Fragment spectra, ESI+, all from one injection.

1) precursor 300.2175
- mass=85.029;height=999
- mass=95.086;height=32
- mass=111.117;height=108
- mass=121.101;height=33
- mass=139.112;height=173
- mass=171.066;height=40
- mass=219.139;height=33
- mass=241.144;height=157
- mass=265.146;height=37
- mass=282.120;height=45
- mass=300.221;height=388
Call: Level 3: CAR 9:1 | C16H29NO4 | [M+H]+. RT 407 s.
Assigned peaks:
- 300.221 = C16H30NO4+ (precursor)
- 241.144 = C13H21O4+ (C3H9N lost)
- 139.112 = C9H15O+ (C7H15NO3 lost)
- 111.117 = C8H15+ (C8H15NO4 lost)
- 85.029 = C4H5O2+

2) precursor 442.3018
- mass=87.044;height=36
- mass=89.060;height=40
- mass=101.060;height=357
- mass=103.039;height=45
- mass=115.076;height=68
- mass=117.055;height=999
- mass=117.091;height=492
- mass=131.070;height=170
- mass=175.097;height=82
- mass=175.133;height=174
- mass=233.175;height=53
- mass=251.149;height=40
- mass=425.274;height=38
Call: Likely formula C20H40O9 ([M+NH4]+, ion C20H44NO9+). (p = 0.98). RT 400 s.
Assigned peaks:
- 233.175 = C12H25O4+
- 175.133 = C9H19O3+
- 175.097 = C8H15O4+
- 131.070 = C6H11O3+
- 117.091 = C6H13O2+
- 117.055 = C5H9O3+
- 115.076 = C6H11O2+
- 103.039 = C4H7O3+
- 101.060 = C5H9O2+
- 89.060 = C4H9O2+

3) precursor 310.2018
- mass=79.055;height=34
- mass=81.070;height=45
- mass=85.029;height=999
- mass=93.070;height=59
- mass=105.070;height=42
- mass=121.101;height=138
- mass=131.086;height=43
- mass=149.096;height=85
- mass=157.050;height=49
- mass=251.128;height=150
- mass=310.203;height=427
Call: Lipid: CAR 10:3 (C17H27NO4, [M+H]+). RT 407 s.
Assigned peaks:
- 310.203 = C17H28NO4+ (precursor)
- 251.128 = C14H19O4+ (C3H9N lost)
- 157.050 = C7H9O4+ (C10H19N lost)
- 149.096 = C10H13O+ (C7H15NO3 lost)
- 131.086 = C10H11+ (C7H17NO4 lost)
- 121.101 = C9H13+ (C8H15NO4 lost)
- 105.070 = C8H9+
- 93.070 = C7H9+
- 85.029 = C4H5O2+
- 81.070 = C6H9+

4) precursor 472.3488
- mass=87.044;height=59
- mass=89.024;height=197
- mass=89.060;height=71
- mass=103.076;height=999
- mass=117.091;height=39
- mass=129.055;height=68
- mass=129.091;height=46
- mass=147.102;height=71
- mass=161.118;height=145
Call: Likely formula C22H46O9 ([M+NH4]+, ion C22H50NO9+). Likely class: Organooxygen compounds. (p = 0.95). RT 411 s.
Assigned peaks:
- 161.118 = C8H17O3+
- 147.102 = C7H15O3+
- 129.091 = C7H13O2+
- 129.055 = C6H9O3+
- 103.076 = C5H11O2+
- 89.060 = C4H9O2+
- 89.024 = C3H5O3+
- 87.044 = C4H7O2+

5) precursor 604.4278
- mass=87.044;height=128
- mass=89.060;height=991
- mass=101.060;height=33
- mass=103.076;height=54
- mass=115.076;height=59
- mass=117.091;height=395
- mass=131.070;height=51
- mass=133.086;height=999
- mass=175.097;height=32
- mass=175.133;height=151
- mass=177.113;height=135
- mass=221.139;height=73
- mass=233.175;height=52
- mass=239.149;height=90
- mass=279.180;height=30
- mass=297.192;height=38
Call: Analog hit: undecaethylene glycol | OCCOCCOCCOCCOCCOCCOCCOCCOCCOCCOCCO | [M+NH4]+ | delta +84.0939 | +C6H12. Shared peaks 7, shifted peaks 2. Formula C28H58O12, [M+NH4]+. The link is tentative. RT 411 s.
Assigned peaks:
- 221.139 = C10H21O5+
- 177.113 = C8H17O4+
- 175.097 = C8H15O4+
- 131.070 = C6H11O3+
- 89.060 = C4H9O2+
- 87.044 = C4H7O2+

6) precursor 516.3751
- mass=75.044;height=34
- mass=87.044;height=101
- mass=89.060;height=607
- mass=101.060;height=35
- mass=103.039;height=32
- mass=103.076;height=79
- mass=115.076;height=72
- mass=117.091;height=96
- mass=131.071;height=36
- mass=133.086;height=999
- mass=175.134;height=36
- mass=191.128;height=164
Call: Likely formula C24H50O10 ([M+NH4]+, ion C24H54NO10+). Likely class: Organooxygen compounds. (p = 0.96). RT 405 s.
Assigned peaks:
- 191.128 = C9H19O4+
- 117.091 = C6H13O2+
- 115.076 = C6H11O2+
- 103.076 = C5H11O2+
- 89.060 = C4H9O2+
- 87.044 = C4H7O2+

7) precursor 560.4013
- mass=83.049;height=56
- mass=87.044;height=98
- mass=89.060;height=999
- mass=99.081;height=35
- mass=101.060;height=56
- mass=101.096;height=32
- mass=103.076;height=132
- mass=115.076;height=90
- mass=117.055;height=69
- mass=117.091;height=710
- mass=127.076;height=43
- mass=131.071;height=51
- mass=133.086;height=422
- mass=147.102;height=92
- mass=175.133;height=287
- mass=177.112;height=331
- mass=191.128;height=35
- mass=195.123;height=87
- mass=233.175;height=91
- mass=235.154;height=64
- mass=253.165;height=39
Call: Likely formula C26H54O11 ([M+NH4]+, ion C26H58NO11+). Likely class: Organooxygen compounds. (p = 0.99). RT 404 s.
Structure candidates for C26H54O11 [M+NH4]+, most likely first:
- 0.18 CC(CO)OCC(C)OCC(C)OCC(C)OCC(C)OCC(C)OCCOCCOCCOCCO (in silico)
- 0.82 none of these
Assigned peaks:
- 235.154 = C11H23O5+
- 233.175 = C12H25O4+
- 195.123 = C8H19O5+
- 177.112 = C8H17O4+
- 175.133 = C9H19O3+
- 147.102 = C7H15O3+
- 131.071 = C6H11O3+
- 127.076 = C7H11O2+
- 117.091 = C6H13O2+
- 117.055 = C5H9O3+
- 115.076 = C6H11O2+
- 103.076 = C5H11O2+
- 101.060 = C5H9O2+
- 89.060 = C4H9O2+
- 87.044 = C4H7O2+
- 83.049 = C5H7O+

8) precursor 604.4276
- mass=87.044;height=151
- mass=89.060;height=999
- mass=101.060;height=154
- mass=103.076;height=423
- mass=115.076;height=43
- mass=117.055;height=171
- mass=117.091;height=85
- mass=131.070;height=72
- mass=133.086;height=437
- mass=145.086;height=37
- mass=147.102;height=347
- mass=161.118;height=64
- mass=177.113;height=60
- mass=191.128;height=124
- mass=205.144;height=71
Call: Likely formula C28H58O12 ([M+NH4]+, ion C28H62NO12+). Likely class: Organooxygen compounds. (p = 0.94). RT 403 s.
Assigned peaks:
- 205.144 = C10H21O4+
- 191.128 = C9H19O4+
- 177.113 = C8H17O4+
- 161.118 = C8H17O3+
- 147.102 = C7H15O3+
- 131.070 = C6H11O3+
- 117.091 = C6H13O2+
- 117.055 = C5H9O3+
- 115.076 = C6H11O2+
- 103.076 = C5H11O2+
- 101.060 = C5H9O2+
- 89.060 = C4H9O2+
- 87.044 = C4H7O2+

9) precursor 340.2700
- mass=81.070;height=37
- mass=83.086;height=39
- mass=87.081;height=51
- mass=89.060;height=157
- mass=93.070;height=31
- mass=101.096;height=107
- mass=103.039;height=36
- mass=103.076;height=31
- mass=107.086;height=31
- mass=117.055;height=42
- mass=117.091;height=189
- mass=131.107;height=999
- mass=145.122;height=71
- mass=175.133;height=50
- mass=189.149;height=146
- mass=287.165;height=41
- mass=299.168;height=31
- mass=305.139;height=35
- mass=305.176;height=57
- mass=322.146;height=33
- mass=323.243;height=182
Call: Likely formula C16H34O6 ([M+NH4]+, ion C16H38NO6+). Likely class: Organooxygen compounds. (p = 0.96). RT 402 s.
Structure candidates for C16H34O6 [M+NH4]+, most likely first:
- 0.12 CCCOCCOCCOCCCOCCOCCOCC
- 0.04 CCCOCCOCCOCCOCCOCCOCCC
- 0.84 none of these
Assigned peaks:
- 323.243 = C16H35O6+ (NH3 lost)
- 175.133 = C9H19O3+ (C7H19NO3 lost)
- 145.122 = C8H17O2+ (C8H21NO4 lost)
- 131.107 = C7H15O2+
- 117.091 = C6H13O2+
- 117.055 = C5H9O3+
- 101.096 = C6H13O+
- 89.060 = C4H9O2+
- 87.081 = C5H11O+

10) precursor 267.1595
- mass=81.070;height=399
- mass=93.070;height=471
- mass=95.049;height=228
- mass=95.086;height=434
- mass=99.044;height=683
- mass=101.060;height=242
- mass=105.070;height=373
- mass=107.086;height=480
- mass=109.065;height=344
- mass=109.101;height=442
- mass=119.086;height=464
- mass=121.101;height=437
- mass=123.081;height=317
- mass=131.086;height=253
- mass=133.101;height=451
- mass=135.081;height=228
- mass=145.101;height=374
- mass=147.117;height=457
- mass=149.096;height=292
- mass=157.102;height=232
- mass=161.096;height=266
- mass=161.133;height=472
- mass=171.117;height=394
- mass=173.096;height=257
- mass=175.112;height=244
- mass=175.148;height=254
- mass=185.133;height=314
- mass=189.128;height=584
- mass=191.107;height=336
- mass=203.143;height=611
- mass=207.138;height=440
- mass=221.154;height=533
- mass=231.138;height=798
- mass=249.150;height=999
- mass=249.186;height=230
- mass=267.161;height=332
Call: The ion is C15H23O4+. Likely class: Prenol lipids. (p = 1.00). RT 406 s.
Assigned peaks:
- 267.161 = C15H23O4+ (precursor)
- 249.150 = C15H21O3+ (H2O lost)
- 231.138 = C15H19O2+ (2 H2O lost)
- 221.154 = C14H21O2+ (CH2O2 lost)
- 207.138 = C13H19O2+ (C2H4O2 lost)
- 203.143 = C14H19O+ (CH2O2 + H2O lost)
- 191.107 = C12H15O2+ (C3H8O2 lost)
- 189.128 = C13H17O+ (C2H6O3 lost)
- 185.133 = C14H17+ (CH6O4 lost)
- 175.148 = C13H19+ (C2H4O4 lost)
- 175.112 = C12H15O+ (C3H8O3 lost)
- 173.096 = C12H13O+ (C3H10O3 lost)
- 171.117 = C13H15+ (C2H8O4 lost)
- 161.133 = C12H17+ (C3H6O4 lost)
- 161.096 = C11H13O+ (C4H10O3 lost)
- 157.102 = C12H13+ (C3H10O4 lost)
- 149.096 = C10H13O+ (C5H10O3 lost)
- 147.117 = C11H15+ (C4H8O4 lost)
- 145.101 = C11H13+ (C4H10O4 lost)
- 135.081 = C9H11O+ (C6H12O3 lost)
- 131.086 = C10H11+ (C5H12O4 lost)
- 123.081 = C8H11O+ (C7H12O3 lost)
- 121.101 = C9H13+ (C6H10O4 lost)
- 119.086 = C9H11+ (C6H12O4 lost)
- 109.101 = C8H13+ (C7H10O4 lost)
- 109.065 = C7H9O+ (C8H14O3 lost)
- 107.086 = C8H11+ (C7H12O4 lost)
- 105.070 = C8H9+ (C7H14O4 lost)
- 101.060 = C5H9O2+ (C10H14O2 lost)
- 99.044 = C5H7O2+ (C10H16O2 lost)
- 95.086 = C7H11+ (C8H12O4 lost)
- 95.049 = C6H7O+ (C9H16O3 lost)
- 93.070 = C7H9+ (C8H14O4 lost)
- 81.070 = C6H9+ (C9H14O4 lost)

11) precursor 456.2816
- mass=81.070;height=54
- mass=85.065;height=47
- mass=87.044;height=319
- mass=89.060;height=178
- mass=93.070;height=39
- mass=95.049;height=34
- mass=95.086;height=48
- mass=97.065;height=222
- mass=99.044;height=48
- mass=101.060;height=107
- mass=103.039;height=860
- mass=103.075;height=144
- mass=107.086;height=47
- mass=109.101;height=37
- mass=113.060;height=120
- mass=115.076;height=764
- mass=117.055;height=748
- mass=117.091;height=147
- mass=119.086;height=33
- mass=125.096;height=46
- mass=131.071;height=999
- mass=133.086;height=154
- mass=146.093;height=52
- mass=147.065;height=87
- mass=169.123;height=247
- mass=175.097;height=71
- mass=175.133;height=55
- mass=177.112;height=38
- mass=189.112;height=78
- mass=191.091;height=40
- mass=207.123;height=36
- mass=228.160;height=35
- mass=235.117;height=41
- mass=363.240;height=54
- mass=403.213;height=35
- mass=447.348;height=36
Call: Likely formula C20H38O10 ([M+NH4]+, ion C20H42NO10+). Likely class: Carboxylic acids and derivatives. (p = 0.93). RT 401 s.
Assigned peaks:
- 235.117 = C10H19O6+
- 191.091 = C8H15O5+
- 189.112 = C9H17O4+
- 175.133 = C9H19O3+
- 175.097 = C8H15O4+
- 169.123 = C10H17O2+
- 147.065 = C6H11O4+
- 131.071 = C6H11O3+
- 125.096 = C8H13O+
- 117.091 = C6H13O2+
- 117.055 = C5H9O3+
- 115.076 = C6H11O2+
- 113.060 = C6H9O2+
- 107.086 = C8H11+
- 103.075 = C5H11O2+
- 103.039 = C4H7O3+
- 101.060 = C5H9O2+
- 99.044 = C5H7O2+
- 97.065 = C6H9O+
- 95.086 = C7H11+
- 89.060 = C4H9O2+
- 87.044 = C4H7O2+
- 85.065 = C5H9O+
- 81.070 = C6H9+

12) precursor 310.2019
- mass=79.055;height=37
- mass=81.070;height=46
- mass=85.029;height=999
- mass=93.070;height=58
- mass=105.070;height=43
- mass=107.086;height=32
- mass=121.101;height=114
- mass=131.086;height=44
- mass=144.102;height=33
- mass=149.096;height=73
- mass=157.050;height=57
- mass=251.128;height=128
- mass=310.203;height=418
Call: Fragments are those of a acylcarnitine. Mass fits CAR 10:3, C17H27NO4, as [M+H]+. RT 401 s.
Assigned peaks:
- 310.203 = C17H28NO4+ (precursor)
- 251.128 = C14H19O4+ (C3H9N lost)
- 157.050 = C7H9O4+ (C10H19N lost)
- 149.096 = C10H13O+ (C7H15NO3 lost)
- 131.086 = C10H11+ (C7H17NO4 lost)
- 121.101 = C9H13+ (C8H15NO4 lost)
- 105.070 = C8H9+
- 93.070 = C7H9+
- 85.029 = C4H5O2+
- 81.070 = C6H9+

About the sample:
Source given for the study: environmental samples
Acquired on: Q Exactive
Material: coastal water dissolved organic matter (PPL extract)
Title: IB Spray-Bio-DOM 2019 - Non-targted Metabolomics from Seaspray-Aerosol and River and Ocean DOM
